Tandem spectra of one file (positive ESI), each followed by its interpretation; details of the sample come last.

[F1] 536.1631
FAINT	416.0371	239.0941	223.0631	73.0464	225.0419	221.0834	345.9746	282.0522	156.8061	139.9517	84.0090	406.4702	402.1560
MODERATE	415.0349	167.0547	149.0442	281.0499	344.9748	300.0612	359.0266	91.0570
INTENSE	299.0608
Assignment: Not annotated. Eluted at 2.0 min.

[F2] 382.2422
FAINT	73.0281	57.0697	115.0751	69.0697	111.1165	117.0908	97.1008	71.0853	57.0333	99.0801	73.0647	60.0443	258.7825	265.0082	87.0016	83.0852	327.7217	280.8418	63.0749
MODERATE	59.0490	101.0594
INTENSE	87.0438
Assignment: Ion formula C17H36NO8+; adduct and structure open. Estimated probability 0.97. Eluted at 2.0 min.
Peak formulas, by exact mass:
m/z 57.0697 C4H9+
m/z 59.0490 C3H7O+
m/z 73.0281 C3H5O2+
m/z 87.0438 C4H7O2+
m/z 101.0594 C5H9O2+
m/z 115.0751 C6H11O2+

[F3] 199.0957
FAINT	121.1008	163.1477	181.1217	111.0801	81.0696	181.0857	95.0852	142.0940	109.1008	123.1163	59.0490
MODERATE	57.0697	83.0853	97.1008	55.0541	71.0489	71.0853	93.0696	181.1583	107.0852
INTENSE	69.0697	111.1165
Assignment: Likely formula C10H14O4 ([M+H]+, ion C10H15O4+). Estimated probability 0.99. Eluted at 2.1 min.
Peak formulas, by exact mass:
m/z 55.0541 C4H7+
m/z 57.0697 C4H9+
m/z 59.0490 C3H7O+
m/z 69.0697 C5H9+
m/z 71.0489 C4H7O+
m/z 71.0853 C5H11+
m/z 81.0696 C6H9+
m/z 83.0853 C6H11+
m/z 93.0696 C7H9+
m/z 95.0852 C7H11+
m/z 97.1008 C7H13+
m/z 107.0852 C8H11+ (C2H4O4 lost)
m/z 109.1008 C8H13+ (C2H2O4 lost)
m/z 111.0801 C7H11O+ (C3H4O3 lost)
m/z 111.1165 C8H15+ (C2O4 lost)
m/z 121.1008 C9H13+ (CH2O4 lost)
m/z 181.0857 C10H13O3+ (H2O lost)

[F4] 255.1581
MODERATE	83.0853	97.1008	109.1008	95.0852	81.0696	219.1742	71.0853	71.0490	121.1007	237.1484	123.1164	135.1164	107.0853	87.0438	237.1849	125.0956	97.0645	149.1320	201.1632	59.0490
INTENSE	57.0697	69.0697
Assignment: Ion formula C14H23O4+; adduct and structure open. Estimated probability 0.97. Eluted at 2.1 min.
Peak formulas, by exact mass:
m/z 57.0697 C4H9+
m/z 59.0490 C3H7O+
m/z 69.0697 C5H9+
m/z 71.0490 C4H7O+
m/z 71.0853 C5H11+
m/z 81.0696 C6H9+
m/z 83.0853 C6H11+
m/z 87.0438 C4H7O2+
m/z 95.0852 C7H11+
m/z 97.0645 C6H9O+
m/z 97.1008 C7H13+
m/z 107.0853 C8H11+
m/z 109.1008 C8H13+
m/z 121.1007 C9H13+
m/z 123.1164 C9H15+
m/z 125.0956 C8H13O+
m/z 135.1164 C10H15+
m/z 149.1320 C11H17+
m/z 237.1484 C14H21O3+ (H2O lost)

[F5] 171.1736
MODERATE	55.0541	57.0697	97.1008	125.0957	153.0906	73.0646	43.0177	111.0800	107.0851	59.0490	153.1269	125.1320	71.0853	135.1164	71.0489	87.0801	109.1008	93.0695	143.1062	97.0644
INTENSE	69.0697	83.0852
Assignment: Likely formula C11H22O ([M+H]+, ion C11H23O+). Estimated probability 0.98. Eluted at 2.1 min.
Peak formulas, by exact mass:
m/z 43.0177 C2H3O+
m/z 55.0541 C4H7+
m/z 57.0697 C4H9+
m/z 59.0490 C3H7O+
m/z 69.0697 C5H9+
m/z 71.0489 C4H7O+
m/z 71.0853 C5H11+
m/z 73.0646 C4H9O+ (C7H14 lost)
m/z 83.0852 C6H11+ (C5H12O lost)
m/z 87.0801 C5H11O+ (C6H12 lost)
m/z 97.1008 C7H13+ (C4H10O lost)
m/z 109.1008 C8H13+ (C3H10O lost)
m/z 125.1320 C9H17+ (C2H6O lost)

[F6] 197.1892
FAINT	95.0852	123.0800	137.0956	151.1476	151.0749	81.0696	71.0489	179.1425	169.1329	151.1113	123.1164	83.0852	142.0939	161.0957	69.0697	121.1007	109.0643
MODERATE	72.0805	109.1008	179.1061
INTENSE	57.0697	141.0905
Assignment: Ion formula C13H25O+; adduct and structure open. Estimated probability 0.91. Eluted at 2.1 min.
Peak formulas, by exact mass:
m/z 57.0697 C4H9+
m/z 69.0697 C5H9+
m/z 71.0489 C4H7O+
m/z 81.0696 C6H9+
m/z 83.0852 C6H11+
m/z 95.0852 C7H11+
m/z 109.1008 C8H13+ (C5H12O lost)
m/z 123.1164 C9H15+ (C4H10O lost)
m/z 151.1476 C11H19+ (C2H6O lost)

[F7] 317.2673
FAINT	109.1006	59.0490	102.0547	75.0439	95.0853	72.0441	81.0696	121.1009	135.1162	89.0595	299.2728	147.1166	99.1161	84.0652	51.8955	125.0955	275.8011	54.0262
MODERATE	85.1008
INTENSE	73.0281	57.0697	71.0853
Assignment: Likely formula C18H36O4 ([M+H]+, ion C18H37O4+). Estimated probability 0.95. Eluted at 2.1 min.
Peak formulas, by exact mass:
m/z 57.0697 C4H9+
m/z 59.0490 C3H7O+
m/z 71.0853 C5H11+
m/z 73.0281 C3H5O2+
m/z 75.0439 C3H7O2+
m/z 85.1008 C6H13+
m/z 95.0853 C7H11+
m/z 109.1006 C8H13+

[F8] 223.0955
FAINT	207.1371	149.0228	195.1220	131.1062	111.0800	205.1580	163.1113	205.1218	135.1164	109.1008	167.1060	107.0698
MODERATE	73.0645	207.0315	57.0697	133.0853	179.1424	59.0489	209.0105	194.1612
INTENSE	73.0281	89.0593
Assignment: Likely formula C12H14O4 ([M+H]+, ion C12H15O4+). Estimated probability 0.97. Eluted at 2.2 min.
Peak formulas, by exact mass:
m/z 57.0697 C4H9+
m/z 59.0489 C3H7O+
m/z 73.0281 C3H5O2+
m/z 73.0645 C4H9O+
m/z 89.0593 C4H9O2+
m/z 107.0698 C4H11O3+
m/z 109.1008 C8H13+
m/z 111.0800 C7H11O+
m/z 135.1164 C10H15+ (C2O4 lost)
m/z 149.0228 C8H5O3+ (C4H10O lost)
m/z 167.1060 C10H15O2+ (C2O2 lost)

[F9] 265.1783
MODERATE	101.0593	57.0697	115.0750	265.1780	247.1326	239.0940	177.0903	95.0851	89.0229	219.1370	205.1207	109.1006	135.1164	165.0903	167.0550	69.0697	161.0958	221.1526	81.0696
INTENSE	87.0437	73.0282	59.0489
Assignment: Ion formula C16H25O3+; adduct and structure open. Estimated probability 0.97. Eluted at 2.2 min.
Peak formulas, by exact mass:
m/z 57.0697 C4H9+
m/z 59.0489 C3H7O+
m/z 69.0697 C5H9+
m/z 73.0282 C3H5O2+
m/z 81.0696 C6H9+
m/z 87.0437 C4H7O2+
m/z 89.0229 C3H5O3+
m/z 95.0851 C7H11+
m/z 101.0593 C5H9O2+
m/z 109.1006 C8H13+
m/z 115.0750 C6H11O2+
m/z 135.1164 C10H15+
m/z 161.0958 C11H13O+
m/z 165.0903 C10H13O2+
m/z 177.0903 C11H13O2+ (C5H12O lost)
m/z 205.1207 C13H17O2+ (C3H8O lost)
m/z 219.1370 C14H19O2+ (C2H6O lost)
m/z 221.1526 C14H21O2+ (C2H4O lost)
m/z 265.1780 precursor

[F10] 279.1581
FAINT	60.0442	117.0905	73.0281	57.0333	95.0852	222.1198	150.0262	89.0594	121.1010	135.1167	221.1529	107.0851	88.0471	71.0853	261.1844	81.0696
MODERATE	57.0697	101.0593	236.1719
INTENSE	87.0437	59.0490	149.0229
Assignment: Likely formula C16H22O4 ([M+H]+, ion C16H23O4+). Class: Benzene and substituted derivatives. Estimated probability 0.97. Eluted at 2.2 min.
Peak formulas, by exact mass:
m/z 57.0333 C3H5O+
m/z 57.0697 C4H9+
m/z 59.0490 C3H7O+
m/z 73.0281 C3H5O2+
m/z 87.0437 C4H7O2+
m/z 95.0852 C7H11+
m/z 101.0593 C5H9O2+
m/z 117.0905 C6H13O2+
m/z 149.0229 C8H5O3+

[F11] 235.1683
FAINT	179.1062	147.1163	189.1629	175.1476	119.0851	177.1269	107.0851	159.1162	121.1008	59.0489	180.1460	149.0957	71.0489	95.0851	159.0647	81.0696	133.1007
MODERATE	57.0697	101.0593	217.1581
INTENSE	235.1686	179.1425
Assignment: Ion formula C15H23O2+; adduct and structure open. Estimated probability 1.00. Eluted at 2.2 min.
Peak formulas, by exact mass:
m/z 57.0697 C4H9+
m/z 59.0489 C3H7O+
m/z 71.0489 C4H7O+
m/z 81.0696 C6H9+
m/z 95.0851 C7H11+
m/z 101.0593 C5H9O2+
m/z 107.0851 C8H11+
m/z 119.0851 C9H11+
m/z 121.1008 C9H13+
m/z 147.1163 C11H15+ (C4H8O2 lost)
m/z 149.0957 C10H13O+ (C5H10O lost)
m/z 159.1162 C12H15+ (C3H8O2 lost)
m/z 175.1476 C13H19+ (C2H4O2 lost)
m/z 177.1269 C12H17O+ (C3H6O lost)
m/z 179.1062 C11H15O2+ (C4H8 lost)
m/z 179.1425 C12H19O+ (C3H4O lost)
m/z 189.1629 C14H21+ (CH2O2 lost)
m/z 217.1581 C15H21O+ (H2O lost)
m/z 235.1686 precursor

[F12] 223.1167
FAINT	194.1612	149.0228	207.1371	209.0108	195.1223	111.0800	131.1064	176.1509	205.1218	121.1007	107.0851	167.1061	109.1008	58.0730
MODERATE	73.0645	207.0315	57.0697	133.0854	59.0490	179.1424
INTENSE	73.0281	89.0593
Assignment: Likely formula C9H18O6 ([M+H]+, ion C9H19O6+). Estimated probability 0.94. Eluted at 2.2 min.
Ranked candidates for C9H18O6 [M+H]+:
2-[2-[2-(2-hydroxyethoxy)ethoxy]ethoxy]ethyl formate, O=COCCOCCOCCOCCO 0.50
something else 0.50
Peak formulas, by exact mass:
m/z 57.0697 C4H9+
m/z 59.0490 C3H7O+
m/z 73.0281 C3H5O2+
m/z 73.0645 C4H9O+
m/z 89.0593 C4H9O2+
m/z 107.0851 C8H11+
m/z 109.1008 C8H13+
m/z 111.0800 C7H11O+
m/z 131.1064 C7H15O2+ (C2H4O4 lost)
m/z 195.1223 C8H19O5+ (CO lost)

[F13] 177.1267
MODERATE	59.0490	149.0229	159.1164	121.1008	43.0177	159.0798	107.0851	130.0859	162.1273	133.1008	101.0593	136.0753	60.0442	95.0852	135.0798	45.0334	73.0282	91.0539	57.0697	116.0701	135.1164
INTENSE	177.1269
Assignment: Ion formula C12H17O+; adduct and structure open. Estimated probability 1.00. Eluted at 2.3 min.
Peak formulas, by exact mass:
m/z 43.0177 C2H3O+
m/z 45.0334 C2H5O+
m/z 57.0697 C4H9+
m/z 59.0490 C3H7O+
m/z 91.0539 C7H7+ (C5H10O lost)
m/z 95.0852 C7H11+ (C5H6O lost)
m/z 107.0851 C8H11+ (C4H6O lost)
m/z 121.1008 C9H13+ (C3H4O lost)
m/z 135.0798 C9H11O+ (C3H6 lost)
m/z 135.1164 C10H15+ (C2H2O lost)
m/z 159.1164 C12H15+ (H2O lost)
m/z 177.1269 precursor

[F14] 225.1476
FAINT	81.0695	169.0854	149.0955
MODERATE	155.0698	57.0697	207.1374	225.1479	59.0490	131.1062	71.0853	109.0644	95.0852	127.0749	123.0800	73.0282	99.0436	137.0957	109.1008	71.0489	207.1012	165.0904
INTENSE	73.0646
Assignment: Ion formula C13H21O3+; adduct and structure open. Estimated probability 1.00. Eluted at 2.4 min.
Peak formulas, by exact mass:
m/z 57.0697 C4H9+
m/z 59.0490 C3H7O+
m/z 71.0489 C4H7O+
m/z 71.0853 C5H11+
m/z 73.0282 C3H5O2+
m/z 73.0646 C4H9O+
m/z 81.0695 C6H9+
m/z 95.0852 C7H11+
m/z 99.0436 C5H7O2+
m/z 109.0644 C7H9O+
m/z 109.1008 C8H13+
m/z 123.0800 C8H11O+
m/z 127.0749 C7H11O2+ (C6H10O lost)
m/z 131.1062 C7H15O2+ (C6H6O lost)
m/z 137.0957 C9H13O+ (C4H8O2 lost)
m/z 149.0955 C10H13O+ (C3H8O2 lost)
m/z 155.0698 C8H11O3+ (C5H10 lost)
m/z 165.0904 C10H13O2+ (C3H8O lost)
m/z 169.0854 C9H13O3+ (C4H8 lost)
m/z 207.1374 C13H19O2+ (H2O lost)
m/z 225.1479 precursor

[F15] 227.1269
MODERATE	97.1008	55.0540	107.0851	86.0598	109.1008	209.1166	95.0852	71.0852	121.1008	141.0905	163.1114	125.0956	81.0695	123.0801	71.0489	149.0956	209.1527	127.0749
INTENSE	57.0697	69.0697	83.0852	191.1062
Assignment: Likely formula C12H18O4 ([M+H]+, ion C12H19O4+). Estimated probability 0.94. Eluted at 2.4 min.
Peak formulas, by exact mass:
m/z 55.0540 C4H7+
m/z 57.0697 C4H9+
m/z 69.0697 C5H9+
m/z 71.0489 C4H7O+
m/z 71.0852 C5H11+
m/z 81.0695 C6H9+
m/z 83.0852 C6H11+
m/z 95.0852 C7H11+
m/z 97.1008 C7H13+
m/z 107.0851 C8H11+
m/z 109.1008 C8H13+
m/z 121.1008 C9H13+
m/z 123.0801 C8H11O+
m/z 125.0956 C8H13O+
m/z 127.0749 C7H11O2+
m/z 141.0905 C8H13O2+ (C4H6O2 lost)
m/z 149.0956 C10H13O+ (C2H6O3 lost)
m/z 163.1114 C11H15O+ (CH2O2 + H2O lost)
m/z 191.1062 C12H15O2+ (2 H2O lost)
m/z 209.1166 C12H17O3+ (H2O lost)

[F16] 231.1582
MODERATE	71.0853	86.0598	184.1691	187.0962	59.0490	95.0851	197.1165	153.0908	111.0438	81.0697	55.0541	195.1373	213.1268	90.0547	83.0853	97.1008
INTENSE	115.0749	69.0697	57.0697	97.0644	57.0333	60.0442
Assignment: Likely formula C12H22O4 ([M+H]+, ion C12H23O4+). Estimated probability 0.94. Eluted at 2.4 min.
Peak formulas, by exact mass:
m/z 55.0541 C4H7+
m/z 57.0333 C3H5O+
m/z 57.0697 C4H9+
m/z 59.0490 C3H7O+
m/z 69.0697 C5H9+
m/z 71.0853 C5H11+
m/z 81.0697 C6H9+
m/z 83.0853 C6H11+
m/z 95.0851 C7H11+
m/z 97.0644 C6H9O+
m/z 97.1008 C7H13+
m/z 111.0438 C6H7O2+
m/z 115.0749 C6H11O2+
m/z 153.0908 C9H13O2+ (C3H10O2 lost)
m/z 187.0962 C9H15O4+ (C3H8 lost)
m/z 195.1373 C12H19O2+ (2 H2O lost)
m/z 197.1165 C11H17O3+ (CH6O lost)

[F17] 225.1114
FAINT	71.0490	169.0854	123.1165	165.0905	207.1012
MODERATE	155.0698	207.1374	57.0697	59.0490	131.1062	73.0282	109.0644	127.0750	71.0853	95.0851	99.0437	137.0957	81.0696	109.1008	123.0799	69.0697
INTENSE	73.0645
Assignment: Likely formula C12H16O4 ([M+H]+, ion C12H17O4+). Estimated probability 0.95. Eluted at 2.4 min.
Peak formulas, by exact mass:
m/z 57.0697 C4H9+
m/z 59.0490 C3H7O+
m/z 69.0697 C5H9+
m/z 71.0490 C4H7O+
m/z 71.0853 C5H11+
m/z 73.0282 C3H5O2+
m/z 73.0645 C4H9O+
m/z 81.0696 C6H9+
m/z 95.0851 C7H11+
m/z 99.0437 C5H7O2+
m/z 109.0644 C7H9O+
m/z 109.1008 C8H13+
m/z 123.0799 C8H11O+
m/z 123.1165 C9H15+
m/z 127.0750 C7H11O2+ (C5H6O2 lost)
m/z 137.0957 C9H13O+ (C3H4O3 lost)
m/z 155.0698 C8H11O3+ (C4H6O lost)
m/z 165.0905 C10H13O2+ (C2H4O2 lost)
m/z 169.0854 C9H13O3+ (C3H4O lost)
m/z 207.1012 C12H15O3+ (H2O lost)

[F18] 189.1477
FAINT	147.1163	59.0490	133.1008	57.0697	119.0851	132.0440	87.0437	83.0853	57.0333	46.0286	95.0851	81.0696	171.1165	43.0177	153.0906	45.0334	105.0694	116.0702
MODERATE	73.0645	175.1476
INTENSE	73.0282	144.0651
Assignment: Likely formula C10H20O3 ([M+H]+, ion C10H21O3+). Estimated probability 0.97. Eluted at 2.4 min.
Peak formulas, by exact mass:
m/z 73.0282 C3H5O2+
m/z 73.0645 C4H9O+

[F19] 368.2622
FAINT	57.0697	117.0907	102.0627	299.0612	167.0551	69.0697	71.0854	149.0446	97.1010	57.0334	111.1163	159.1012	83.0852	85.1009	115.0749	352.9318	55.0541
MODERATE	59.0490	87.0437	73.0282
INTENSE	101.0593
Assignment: Likely formula C17H34O7 ([M+NH4]+, ion C17H38NO7+). Estimated probability 0.93. Eluted at 2.4 min.
Peak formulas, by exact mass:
m/z 57.0697 C4H9+
m/z 59.0490 C3H7O+
m/z 73.0282 C3H5O2+
m/z 87.0437 C4H7O2+
m/z 101.0593 C5H9O2+
m/z 117.0907 C6H13O2+

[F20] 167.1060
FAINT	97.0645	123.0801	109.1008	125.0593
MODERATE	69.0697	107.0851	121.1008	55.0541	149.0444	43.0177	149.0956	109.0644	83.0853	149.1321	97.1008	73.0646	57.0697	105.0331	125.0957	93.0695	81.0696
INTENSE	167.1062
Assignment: Ion formula C10H15O2+; adduct and structure open. Estimated probability 1.00. Eluted at 2.4 min.
Peak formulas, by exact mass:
m/z 43.0177 C2H3O+
m/z 55.0541 C4H7+
m/z 57.0697 C4H9+
m/z 69.0697 C5H9+ (C5H6O2 lost)
m/z 73.0646 C4H9O+ (C6H6O lost)
m/z 81.0696 C6H9+ (C4H6O2 lost)
m/z 83.0853 C6H11+ (C4H4O2 lost)
m/z 93.0695 C7H9+ (C3H6O2 lost)
m/z 97.0645 C6H9O+ (C4H6O lost)
m/z 97.1008 C7H13+ (C3H2O2 lost)
m/z 105.0331 C7H5O+ (C3H10O lost)
m/z 107.0851 C8H11+ (C2H4O2 lost)
m/z 109.0644 C7H9O+ (C3H6O lost)
m/z 109.1008 C8H13+ (C2H2O2 lost)
m/z 121.1008 C9H13+ (CH2O2 lost)
m/z 123.0801 C8H11O+ (C2H4O lost)
m/z 125.0593 C7H9O2+ (C3H6 lost)
m/z 125.0957 C8H13O+ (C2H2O lost)
m/z 149.0956 C10H13O+ (H2O lost)
m/z 167.1062 precursor

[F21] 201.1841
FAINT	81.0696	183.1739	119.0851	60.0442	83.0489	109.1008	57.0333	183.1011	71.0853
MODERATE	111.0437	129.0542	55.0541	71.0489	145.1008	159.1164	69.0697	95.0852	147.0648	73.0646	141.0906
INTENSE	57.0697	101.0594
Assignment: Likely formula C12H24O2 ([M+H]+, ion C12H25O2+). Estimated probability 0.99. Eluted at 2.5 min.
Peak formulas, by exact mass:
m/z 55.0541 C4H7+
m/z 57.0333 C3H5O+
m/z 57.0697 C4H9+
m/z 69.0697 C5H9+
m/z 71.0489 C4H7O+
m/z 71.0853 C5H11+
m/z 73.0646 C4H9O+
m/z 81.0696 C6H9+
m/z 83.0489 C5H7O+
m/z 95.0852 C7H11+
m/z 101.0594 C5H9O2+
m/z 109.1008 C8H13+ (C4H12O2 lost)
m/z 183.1739 C12H23O+ (H2O lost)

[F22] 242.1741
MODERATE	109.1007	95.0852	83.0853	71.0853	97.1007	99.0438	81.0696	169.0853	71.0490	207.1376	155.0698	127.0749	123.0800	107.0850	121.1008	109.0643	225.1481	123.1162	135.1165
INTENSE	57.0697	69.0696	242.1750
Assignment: Ion formula C13H24NO3+; adduct and structure open. Estimated probability 0.98. Eluted at 2.5 min.
Peak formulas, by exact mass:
m/z 57.0697 C4H9+
m/z 69.0696 C5H9+
m/z 71.0490 C4H7O+
m/z 71.0853 C5H11+
m/z 81.0696 C6H9+
m/z 83.0853 C6H11+
m/z 95.0852 C7H11+
m/z 97.1007 C7H13+
m/z 99.0438 C5H7O2+
m/z 107.0850 C8H11+
m/z 109.0643 C7H9O+
m/z 109.1007 C8H13+
m/z 121.1008 C9H13+
m/z 123.0800 C8H11O+
m/z 123.1162 C9H15+
m/z 127.0749 C7H11O2+
m/z 135.1165 C10H15+
m/z 155.0698 C8H11O3+ (C5H13N lost)
m/z 169.0853 C9H13O3+ (C4H11N lost)
m/z 207.1376 C13H19O2+ (H2O + NH3 lost)
m/z 225.1481 C13H21O3+ (NH3 lost)
m/z 242.1750 precursor

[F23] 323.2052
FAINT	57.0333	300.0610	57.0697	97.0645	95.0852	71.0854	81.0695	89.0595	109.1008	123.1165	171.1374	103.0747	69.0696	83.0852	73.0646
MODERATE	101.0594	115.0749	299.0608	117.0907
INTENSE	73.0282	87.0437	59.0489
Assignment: Likely formula C15H30O7 ([M+H]+, ion C15H31O7+). Estimated probability 0.93. Eluted at 2.6 min.
Peak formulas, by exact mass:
m/z 57.0333 C3H5O+
m/z 57.0697 C4H9+
m/z 59.0489 C3H7O+
m/z 69.0696 C5H9+
m/z 71.0854 C5H11+
m/z 73.0282 C3H5O2+
m/z 81.0695 C6H9+
m/z 83.0852 C6H11+
m/z 87.0437 C4H7O2+
m/z 89.0595 C4H9O2+
m/z 95.0852 C7H11+
m/z 97.0645 C6H9O+
m/z 101.0594 C5H9O2+
m/z 103.0747 C5H11O2+
m/z 109.1008 C8H13+
m/z 115.0749 C6H11O2+
m/z 117.0907 C6H13O2+
m/z 123.1165 C9H15+
m/z 171.1374 C10H19O2+

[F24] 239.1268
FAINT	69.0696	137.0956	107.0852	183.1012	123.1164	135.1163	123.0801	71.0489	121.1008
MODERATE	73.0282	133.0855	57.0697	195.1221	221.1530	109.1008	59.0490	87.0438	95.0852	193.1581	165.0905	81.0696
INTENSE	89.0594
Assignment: Likely formula C13H18O4 ([M+H]+, ion C13H19O4+). Estimated probability 0.95. Eluted at 2.6 min.
Peak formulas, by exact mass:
m/z 57.0697 C4H9+
m/z 59.0490 C3H7O+
m/z 69.0696 C5H9+
m/z 71.0489 C4H7O+
m/z 73.0282 C3H5O2+
m/z 81.0696 C6H9+
m/z 87.0438 C4H7O2+
m/z 89.0594 C4H9O2+
m/z 95.0852 C7H11+
m/z 107.0852 C8H11+
m/z 109.1008 C8H13+
m/z 121.1008 C9H13+
m/z 123.0801 C8H11O+
m/z 123.1164 C9H15+
m/z 135.1163 C10H15+
m/z 137.0956 C9H13O+
m/z 165.0905 C10H13O2+ (C3H6O2 lost)
m/z 183.1012 C10H15O3+ (C3H4O lost)

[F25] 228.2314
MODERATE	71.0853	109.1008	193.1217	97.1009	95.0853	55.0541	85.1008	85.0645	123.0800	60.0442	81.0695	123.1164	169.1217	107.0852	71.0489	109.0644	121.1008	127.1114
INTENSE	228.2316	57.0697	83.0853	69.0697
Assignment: Likely formula C14H29NO ([M+H]+, ion C14H30NO+). Estimated probability 0.84. Eluted at 2.6 min.
Ranked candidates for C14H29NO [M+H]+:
Tetradecanamide, CCCCCCCCCCCCCC(N)=O 0.15
something else 0.85
Peak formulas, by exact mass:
m/z 55.0541 C4H7+
m/z 57.0697 C4H9+
m/z 60.0442 C2H6NO+
m/z 69.0697 C5H9+
m/z 71.0489 C4H7O+
m/z 71.0853 C5H11+
m/z 81.0695 C6H9+
m/z 83.0853 C6H11+
m/z 85.0645 C5H9O+
m/z 85.1008 C6H13+
m/z 95.0853 C7H11+
m/z 97.1009 C7H13+
m/z 107.0852 C8H11+
m/z 109.1008 C8H13+
m/z 121.1008 C9H13+
m/z 123.1164 C9H15+
m/z 127.1114 C8H15O+
m/z 228.2316 precursor

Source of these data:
Organism or sample type: Archangium primigenium
Instrument: Orbitrap Fusion
Method: Orbitrap Fusion
Dataset: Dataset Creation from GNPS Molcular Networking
Keywords: Archangium
